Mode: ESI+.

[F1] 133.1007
105.0699 = 100 C8H9+ (C2H4 lost)
91.0539 = 92 C7H7+ (C3H6 lost)
79.0534 = 43 C6H7+ (C4H6 lost)
59.9303 = 36
117.0689 = 33 C9H9+ (CH4 lost)
77.0385 = 31 C6H5+ (C4H8 lost)
88.9314 = 29
88.9126 = 27
68.9427 = 16
71.9290 = 16
Composition C10H13+; not identified further.

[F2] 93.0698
77.0384 = 100 C6H5+ (CH4 lost)
51.0236 = 52 C4H3+ (C3H6 lost)
91.0539 = 25
78.0450 = 8
43.0376 = 5
65.0371 = 4
62.9892 = 3
Composition C7H9+; not identified further.

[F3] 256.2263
69.0700 = 100 C5H9+
95.0858 = 90 C7H11+
81.0701 = 80 C6H9+
67.0541 = 71 C5H7+
83.0855 = 57 C6H11+
109.1008 = 45 C8H13+
55.0541 = 37 C4H7+
43.0544 = 32 C3H7+
57.0708 = 26 C4H9+
97.1017 = 24 C7H13+
Composition C15H30NO2+; not identified further.

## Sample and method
Organism: Homo sapiens
Instrument: 6545 Q-TOF LC/MS
Study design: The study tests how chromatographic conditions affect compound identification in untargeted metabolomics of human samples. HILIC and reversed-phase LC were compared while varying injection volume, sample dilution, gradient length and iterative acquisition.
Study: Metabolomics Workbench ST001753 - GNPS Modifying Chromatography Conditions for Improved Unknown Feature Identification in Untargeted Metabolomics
